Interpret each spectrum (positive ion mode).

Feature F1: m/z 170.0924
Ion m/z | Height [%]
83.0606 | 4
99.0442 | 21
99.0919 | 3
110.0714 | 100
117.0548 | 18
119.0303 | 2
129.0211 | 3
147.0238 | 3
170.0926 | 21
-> Ion C7H12N3O2+, likely [M+H]+ of C7H11N3O2; structure open. Confidence 0.98. It comes off at 0.6 min.
Candidates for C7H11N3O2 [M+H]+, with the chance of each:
0.30 Histidine methyl ester, COC(=O)C(N)Cc1c[nH]cn1
0.04 CC(=O)OC(N)Cc1cnc[nH]1 (in silico)
0.66 other
Assigned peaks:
99.0442: C5H7O2+ (loss of C2H5N3)
110.0714: C5H8N3+ (loss of C2H4O2)
170.0926: precursor

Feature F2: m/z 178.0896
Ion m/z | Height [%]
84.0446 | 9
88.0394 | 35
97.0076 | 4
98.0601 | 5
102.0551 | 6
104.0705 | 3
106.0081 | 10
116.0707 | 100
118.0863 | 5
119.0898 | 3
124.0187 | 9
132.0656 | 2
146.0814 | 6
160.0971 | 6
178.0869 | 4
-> Ion formula C7H16NO2S+; adduct and structure open. Confidence 0.99. It comes off at 0.6 min.
Candidates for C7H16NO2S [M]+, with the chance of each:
0.31 (3-amino-4-methoxy-4-oxobutyl)-dimethylsulfanium, COC(=O)C(N)CC[S+](C)C
0.69 other
Assigned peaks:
84.0446: C4H6NO+ (loss of C3H10OS)
88.0394: C3H6NO2+ (loss of C4H10S)
98.0601: C5H8NO+ (loss of C2H8OS)
102.0551: C4H8NO2+ (loss of C3H8S)
116.0707: C5H10NO2+ (loss of C2H6S)
118.0863: C5H12NO2+ (loss of C2H4S)

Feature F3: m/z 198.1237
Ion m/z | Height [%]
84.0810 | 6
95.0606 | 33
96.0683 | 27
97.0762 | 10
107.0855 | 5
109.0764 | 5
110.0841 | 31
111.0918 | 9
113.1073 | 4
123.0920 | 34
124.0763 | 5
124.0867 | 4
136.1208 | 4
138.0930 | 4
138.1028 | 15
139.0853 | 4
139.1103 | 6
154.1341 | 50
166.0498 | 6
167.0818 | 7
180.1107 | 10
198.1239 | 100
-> Ion formula C9H16N3O2+; adduct and structure open. Confidence 0.96. It comes off at 0.6 min.
Assigned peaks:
84.0810: C5H10N+
95.0606: C5H7N2+
97.0762: C5H9N2+
107.0855: C8H11+ (loss of CH5N3O2)
109.0764: C6H9N2+ (loss of C3H7NO2)
111.0918: C6H11N2+ (loss of C3H5NO2)
113.1073: C6H13N2+ (loss of C3H3NO2)
123.0920: C7H11N2+ (loss of C2H5NO2)
124.0763: C7H10NO+ (loss of C2H6N2O)
124.0867: C6H10N3+ (loss of C3H6O2)
138.1028: C7H12N3+ (loss of C2H4O2)
154.1341: C8H16N3+ (loss of CO2)
167.0818: C8H11N2O2+ (loss of CH5N)
198.1239: precursor

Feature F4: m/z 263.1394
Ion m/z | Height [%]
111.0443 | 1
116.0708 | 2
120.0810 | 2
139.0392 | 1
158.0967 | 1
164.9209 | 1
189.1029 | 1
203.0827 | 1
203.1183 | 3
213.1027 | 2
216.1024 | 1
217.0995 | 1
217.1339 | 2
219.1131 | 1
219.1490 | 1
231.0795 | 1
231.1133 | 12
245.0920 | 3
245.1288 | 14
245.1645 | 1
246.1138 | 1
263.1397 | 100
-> Ion formula C14H19N2O3+; adduct and structure open. Confidence 1.00. It comes off at 0.7 min.
Assigned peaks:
111.0443: C6H7O2+
116.0708: C5H10NO2+
120.0810: C8H10N+
139.0392: C7H7O3+
158.0967: C11H12N+
189.1029: C11H13N2O+ (loss of C3H6O2)
203.0827: C11H11N2O2+ (loss of C3H8O)
203.1183: C12H15N2O+ (loss of C2H4O2)
213.1027: C13H13N2O+ (loss of CH6O2)
216.1024: C13H14NO2+ (loss of CH5NO)
217.1339: C13H17N2O+ (loss of CH2O2)
219.1131: C12H15N2O2+ (loss of C2H4O)
219.1490: C13H19N2O+ (loss of CO2)
231.1133: C13H15N2O2+ (loss of CH4O)
245.1288: C14H17N2O2+ (loss of H2O)
246.1138: C14H16NO3+ (loss of NH3)
263.1397: precursor

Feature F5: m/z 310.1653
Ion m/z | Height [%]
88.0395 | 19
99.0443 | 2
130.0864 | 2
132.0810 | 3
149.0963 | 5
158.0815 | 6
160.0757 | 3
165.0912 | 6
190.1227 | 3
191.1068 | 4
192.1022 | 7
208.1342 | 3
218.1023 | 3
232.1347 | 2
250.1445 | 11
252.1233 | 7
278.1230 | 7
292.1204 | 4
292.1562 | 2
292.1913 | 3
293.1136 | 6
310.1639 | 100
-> Ion formula C16H24NO5+; adduct and structure open. Confidence 1.00. It comes off at 0.7 min.
Assigned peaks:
88.0395: C3H6NO2+
99.0443: C5H7O2+
130.0864: C6H12NO2+
132.0810: C9H10N+
149.0963: C10H13O+
158.0815: C7H12NO3+
160.0757: C10H10NO+
165.0912: C10H13O2+
190.1227: C12H16NO+
191.1068: C12H15O2+
192.1022: C11H14NO2+
208.1342: C12H18NO2+
218.1023: C9H16NO5+ (loss of C7H8)
250.1445: C14H20NO3+ (loss of C2H4O2)
252.1233: C13H18NO4+ (loss of C3H6O)
310.1639: precursor

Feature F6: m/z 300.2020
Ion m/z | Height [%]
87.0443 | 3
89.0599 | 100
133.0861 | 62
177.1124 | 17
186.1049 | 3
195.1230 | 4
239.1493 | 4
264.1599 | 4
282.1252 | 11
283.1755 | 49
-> [M+NH4]+ of C12H26O7: Hexaethylene glycol, OCCOCCOCCOCCOCCOCCO, or an isomer much like it. Likely class: Organooxygen compounds. Confidence 0.93. It comes off at 0.7 min.
Candidates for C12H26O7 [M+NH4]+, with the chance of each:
0.47 Hexaethylene glycol, OCCOCCOCCOCCOCCOCCO
0.53 other
Assigned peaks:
89.0599: C4H9O2+
133.0861: C6H13O3+
283.1755: C12H27O7+ (loss of NH3)

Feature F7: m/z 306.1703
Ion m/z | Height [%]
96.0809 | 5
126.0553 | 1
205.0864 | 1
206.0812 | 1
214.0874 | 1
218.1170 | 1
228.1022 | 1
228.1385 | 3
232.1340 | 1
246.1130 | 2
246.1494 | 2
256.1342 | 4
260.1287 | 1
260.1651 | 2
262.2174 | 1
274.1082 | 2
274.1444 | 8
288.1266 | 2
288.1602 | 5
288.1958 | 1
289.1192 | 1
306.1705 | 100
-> Ion formula C17H24NO4+; adduct and structure open. Confidence 1.00. It comes off at 0.7 min.
Assigned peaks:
96.0809: C6H10N+
126.0553: C6H8NO2+
205.0864: C12H13O3+
206.0812: C11H12NO3+
218.1170: C13H16NO2+ (loss of C4H8O2)
228.1022: C14H14NO2+ (loss of C3H10O2)
228.1385: C15H18NO+ (loss of C2H6O3)
232.1340: C14H18NO2+ (loss of C3H6O2)
246.1130: C14H16NO3+ (loss of C3H8O)
246.1494: C15H20NO2+ (loss of C2H4O2)
256.1342: C16H18NO2+ (loss of CH6O2)
260.1287: C15H18NO3+ (loss of C2H6O)
260.1651: C16H22NO2+ (loss of CH2O2)
274.1444: C16H20NO3+ (loss of CH4O)
288.1602: C17H22NO3+ (loss of H2O)
306.1705: precursor

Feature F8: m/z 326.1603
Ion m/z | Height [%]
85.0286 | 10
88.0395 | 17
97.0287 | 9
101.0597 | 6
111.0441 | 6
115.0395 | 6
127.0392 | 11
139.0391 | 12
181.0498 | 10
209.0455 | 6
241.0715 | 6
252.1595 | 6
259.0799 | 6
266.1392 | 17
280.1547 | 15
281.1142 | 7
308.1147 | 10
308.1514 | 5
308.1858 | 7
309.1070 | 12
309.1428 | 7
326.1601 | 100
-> Ion C16H24NO6+, likely [M+H]+ of C16H23NO6; structure open. Confidence 0.83. It comes off at 0.8 min.
Assigned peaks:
85.0286: C4H5O2+
88.0395: C3H6NO2+
97.0287: C5H5O2+
101.0597: C5H9O2+
111.0441: C6H7O2+
115.0395: C5H7O3+
127.0392: C6H7O3+
139.0391: C7H7O3+
181.0498: C9H9O4+
209.0455: C10H9O5+
241.0715: C11H13O6+ (loss of C5H11N)
252.1595: C14H22NO3+ (loss of C2H2O3)
266.1392: C14H20NO4+ (loss of C2H4O2)
280.1547: C15H22NO4+ (loss of CH2O2)
326.1601: precursor

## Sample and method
Source given for the study: Ocean Environmental Samples
MS platform: Q Exactive
Method: Q Exactive
Setting: ocean, CCE P2107 cruise
Dataset: 220420 CCEP2107JA EnvMetabOrbi
Tags: Ocean
MassIVE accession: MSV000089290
